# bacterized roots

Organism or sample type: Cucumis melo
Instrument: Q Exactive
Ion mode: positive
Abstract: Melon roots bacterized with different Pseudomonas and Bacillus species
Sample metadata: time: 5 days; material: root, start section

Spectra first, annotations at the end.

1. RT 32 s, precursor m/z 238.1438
91.0543 (1000) C7H7+ / 128.0705 (30) / 146.0812 (116) C6H12NO3+ / 178.1227 (164) C11H16NO+ / 238.1438 (967) C13H20NO3+ (precursor)
2. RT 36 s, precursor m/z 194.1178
91.0543 (1000) C7H7+ / 102.0550 (128) C4H8NO2+ / 194.1176 (227) C11H16NO2+ (precursor)
3. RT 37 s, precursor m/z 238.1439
91.0543 (1000) C7H7+ / 128.0704 (31) / 130.0860 (40) C6H12NO2+ / 146.0810 (150) C6H12NO3+ / 178.1227 (37) / 238.1438 (923) C13H20NO3+ (precursor)
4. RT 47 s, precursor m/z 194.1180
91.0543 (1000) C7H7+ / 102.0551 (130) C4H8NO2+ / 135.0441 (61) C8H7O2+ / 194.1177 (330) C11H16NO2+ (precursor)
5. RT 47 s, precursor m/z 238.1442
91.0543 (1000) C7H7+ / 130.0865 (87) C6H12NO2+ / 146.0813 (192) C6H12NO3+ / 238.1440 (936) C13H20NO3+ (precursor)
6. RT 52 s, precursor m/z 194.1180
91.0544 (1000) C7H7+ / 102.0551 (132) C4H8NO2+ / 107.0493 (22) / 135.0441 (326) C8H7O2+ / 194.1177 (762) C11H16NO2+ (precursor)
7. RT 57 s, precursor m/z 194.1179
91.0544 (469) C7H7+ / 102.0551 (58) C4H8NO2+ / 107.0494 (45) C7H7O+ / 135.0441 (508) C8H7O2+ / 194.1177 (1000) C11H16NO2+ (precursor)
8. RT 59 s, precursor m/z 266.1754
91.0543 (629) C7H7+ / 136.1120 (73) C9H14N+ / 158.1174 (19) / 174.1128 (115) C8H16NO3+ / 206.1536 (28) C13H20NO+ / 233.1106 (13) / 266.1749 (1000) C15H24NO3+ (precursor)
9. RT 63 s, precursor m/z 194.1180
91.0544 (198) C7H7+ / 102.0549 (23) C4H8NO2+ / 107.0492 (39) C7H7O+ / 135.0442 (553) C8H7O2+ / 194.1177 (1000) C11H16NO2+ (precursor)
10. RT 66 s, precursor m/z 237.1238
84.0446 (217) C4H6NO+ / 91.0544 (1000) C7H7+ / 108.0808 (347) C7H10N+ / 130.0500 (70) C5H8NO3+ / 160.0690 (23) / 191.1180 (85) C11H15N2O+ / 220.0974 (303) C12H14NO3+ / 237.1227 (76) C12H17N2O3+ (precursor)
11. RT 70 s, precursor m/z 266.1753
91.0543 (612) C7H7+ / 130.1227 (12) / 131.0701 (14) / 136.1116 (61) C9H14N+ / 158.1172 (13) / 174.1126 (208) C8H16NO3+ / 266.1745 (1000) C15H24NO3+ (precursor)
12. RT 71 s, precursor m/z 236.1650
83.0495 (26) / 91.0543 (937) C7H7+ / 101.0598 (305) C5H9O2+ / 136.1122 (274) C9H14N+ / 144.1021 (210) C7H14NO2+ / 159.0654 (367) / 236.1647 (1000) C14H22NO2+ (precursor)
13. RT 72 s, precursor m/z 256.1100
84.9598 (35) / 91.0543 (1000) C7H7+ / 164.0474 (112) C6H11ClNO2+ / 176.9382 (36) / 232.9287 (73) / 250.9382 (29) / 256.1100 (593) C13H19ClNO2+ (precursor)
14. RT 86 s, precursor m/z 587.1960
107.0492 (492) C7H7O+ / 157.0475 (90) C5H10NaO4+ / 185.0417 (33) / 203.0524 (411) C6H12NaO6+ / 319.1004 (1000) C11H20NaO9+ / 414.7574 (24) / 452.4206 (25) / 481.1562 (33) / 587.1962 (394) C24H36NaO15+ (precursor)
15. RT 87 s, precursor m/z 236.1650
91.0543 (821) C7H7+ / 101.0598 (80) C5H9O2+ / 136.1122 (45) C9H14N+ / 144.1020 (255) C7H14NO2+ / 159.0654 (29) / 236.1648 (1000) C14H22NO2+ (precursor)
16. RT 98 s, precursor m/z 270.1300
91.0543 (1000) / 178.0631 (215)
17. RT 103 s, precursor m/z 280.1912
91.0543 (546) C7H7+ / 142.1226 (43) C8H16NO+ / 144.1378 (11) / 188.1284 (243) C9H18NO3+ / 234.1849 (20) / 280.1905 (1000) C16H26NO3+ (precursor)
18. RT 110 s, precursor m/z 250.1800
91.0543 (752) C7H7+ / 102.0913 (28) / 116.1071 (24) / 123.1169 (18) / 136.1119 (16) / 158.1178 (312) C8H16NO2+ / 250.1803 (1000) C15H24NO2+ (precursor)
19. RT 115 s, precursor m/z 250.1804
91.0543 (651) C7H7+ / 158.1177 (306) C8H16NO2+ / 250.1802 (1000) C15H24NO2+ (precursor)
20. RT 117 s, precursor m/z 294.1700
87.0443 (175) C4H7O2+ / 91.0543 (1000) C7H7+ / 97.0651 (21) / 136.1121 (40) / 141.0911 (24) / 159.0654 (89) C7H11O4+ / 202.1076 (130) C9H16NO4+ / 202.1440 (83) C10H20NO3+ / 222.1497 (83) C13H20NO2+ / 294.1701 (575) C16H24NO4+ (precursor)
21. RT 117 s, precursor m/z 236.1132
91.0543 (1000) C7H7+ / 101.0598 (93) C5H9O2+ / 144.1014 (39) / 144.1383 (307) / 159.0654 (664) C7H11O4+
22. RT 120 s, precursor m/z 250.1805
91.0544 (617) C7H7+ / 158.1178 (270) C8H16NO2+ / 250.1804 (1000) C15H24NO2+ (precursor)
23. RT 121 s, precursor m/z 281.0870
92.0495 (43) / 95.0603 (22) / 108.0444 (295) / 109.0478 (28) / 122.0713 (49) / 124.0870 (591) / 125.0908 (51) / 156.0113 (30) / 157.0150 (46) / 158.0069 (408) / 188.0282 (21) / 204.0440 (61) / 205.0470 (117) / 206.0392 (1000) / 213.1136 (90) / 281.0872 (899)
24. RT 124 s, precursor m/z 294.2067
91.0543 (568) C7H7+ / 127.0752 (37) C7H11O2+ / 136.1122 (14) / 156.1385 (49) C9H18NO+ / 202.1440 (219) C10H20NO3+ / 248.1996 (63) / 294.2062 (1000) C17H28NO3+ (precursor)
25. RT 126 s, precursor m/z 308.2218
91.0544 (446) C7H7+ / 95.0856 (12) / 101.0602 (10) / 111.0804 (36) C7H11O+ / 125.0959 (22) C8H13O+ / 136.1130 (37) C9H14N+ / 137.0962 (12) / 153.0910 (61) C9H13O2+ / 155.1068 (43) C9H15O2+ / 171.1019 (42) C9H15O3+ / 200.1647 (69) C11H22NO2+ / 216.1602 (108) C11H22NO3+ / 290.2103 (12) / 308.2218 (1000) C18H30NO3+ (precursor)

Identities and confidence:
1 (238.1438): Ion C13H20NO3+, likely [M+H]+ of C13H19NO3; structure open.
Structure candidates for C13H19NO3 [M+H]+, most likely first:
  CC(=O)OCCN(CCO)Cc1ccccc1 (in silico): 0.10
  none of these: 0.90
2 (194.1178): Ion formula C11H16NO2+; adduct and structure open.
3 (238.1439): Ion formula C13H20NO3+; adduct and structure open.
4 (194.1180): Ion formula C11H16NO2+; adduct and structure open.
5 (238.1442): Ion formula C13H20NO3+; adduct and structure open.
6 (194.1180): Ion formula C11H16NO2+; adduct and structure open.
Structure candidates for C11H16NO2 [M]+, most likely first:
  benzyl-(carboxymethyl)-dimethylazanium, C[N+](C)(CC(=O)O)Cc1ccccc1: 0.06
  (4-carboxyphenyl)methyl-trimethylazanium, C[N+](C)(C)Cc1ccc(C(=O)O)cc1: 0.04
  none of these: 0.90
7 (194.1179): Ion formula C11H16NO2+; adduct and structure open.
Structure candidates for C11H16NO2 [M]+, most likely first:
  benzyl-(carboxymethyl)-dimethylazanium, C[N+](C)(CC(=O)O)Cc1ccccc1: 0.06
  (4-carboxyphenyl)methyl-trimethylazanium, C[N+](C)(C)Cc1ccc(C(=O)O)cc1: 0.04
  none of these: 0.90
8 (266.1754): Ion formula C15H24NO3+; adduct and structure open.
9 (194.1180): Ion formula C11H16NO2+; adduct and structure open.
Structure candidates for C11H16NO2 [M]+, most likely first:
  benzyl-(carboxymethyl)-dimethylazanium, C[N+](C)(CC(=O)O)Cc1ccccc1: 0.06
  (4-carboxyphenyl)methyl-trimethylazanium, C[N+](C)(C)Cc1ccc(C(=O)O)cc1: 0.04
  none of these: 0.90
10 (237.1238): Ion C12H17N2O3+, likely [M+H]+ of C12H16N2O3; structure open.
Structure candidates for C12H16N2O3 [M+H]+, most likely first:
  2-amino-5-(benzylamino)-5-oxopentanoic acid, NC(CCC(=O)NCc1ccccc1)C(=O)O (in silico): 0.22
  none of these: 0.78
11 (266.1753): Ion formula C15H24NO3+; adduct and structure open.
12 (236.1650): Ion formula C14H22NO2+; adduct and structure open.
Structure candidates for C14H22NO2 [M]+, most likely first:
  C[N+](C)(CCCCC(=O)O)Cc1ccccc1 (in silico): 0.17
  none of these: 0.83
13 (256.1100): Ion formula C13H19ClNO2+; adduct and structure open.
14 (587.1960): Ion C24H36NaO15+, likely [M+Na]+ of C24H36O15; structure open.
Structure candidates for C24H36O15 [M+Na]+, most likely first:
  CC(C)(OC1OC(CO)C(O)C(O)C1O)C(O)C(=O)OCc1ccc(OC2OC(CO)C(O)C(O)C2O)cc1: 0.45
  CC(C)(O)C(OC1OC(CO)C(O)C(O)C1O)C(=O)OCc1ccc(OC2OC(CO)C(O)C(O)C2O)cc1 (in silico): 0.03
  none of these: 0.52
15 (236.1650): Ion C14H22NO2+, likely [M]+ of C14H22NO2; structure open.
Structure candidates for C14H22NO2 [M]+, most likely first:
  C[N+](C)(CCCCC(=O)O)Cc1ccccc1 (in silico): 0.17
  none of these: 0.83
16 (270.1300): Unknown.
17 (280.1912): Ion C16H26NO3+, likely [M+H]+ of C16H25NO3; structure open.
18 (250.1800): Ion C15H24NO2+, likely [M]+ of C15H24NO2; structure open. Likely class: Benzene and substituted derivatives.
Structure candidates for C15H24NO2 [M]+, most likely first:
  C[N+](C)(CCCCCC(=O)O)Cc1ccccc1 (in silico): 0.23
  none of these: 0.77
19 (250.1804): Ion C15H24NO2+, likely [M]+ of C15H24NO2; structure open.
Structure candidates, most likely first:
  C[N+](C)(CCCCCC(=O)O)Cc1ccccc1 as [M]+ (in silico): 0.21
  8-(benzylamino)octanoic acid, O=C(O)CCCCCCCNCc1ccccc1 as [M+H]+: 0.03
  none of these: 0.76
20 (294.1700): Ion formula C16H24NO4+; adduct and structure open.
21 (236.1132): Ion formula C9H18NO6+; adduct and structure open.
22 (250.1805): Ion C15H24NO2+, likely [M]+ of C15H24NO2; structure open.
Structure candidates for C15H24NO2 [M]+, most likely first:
  C[N+](C)(CCCCCC(=O)O)Cc1ccccc1 (in silico): 0.23
  none of these: 0.77
23 (281.0870): No annotation.
24 (294.2067): Ion formula probably C17H28NO3+.
25 (308.2218): C18H30NO3+ fits the precursor and fragments; [M+H]+ of C18H29NO3. Structure not assigned.
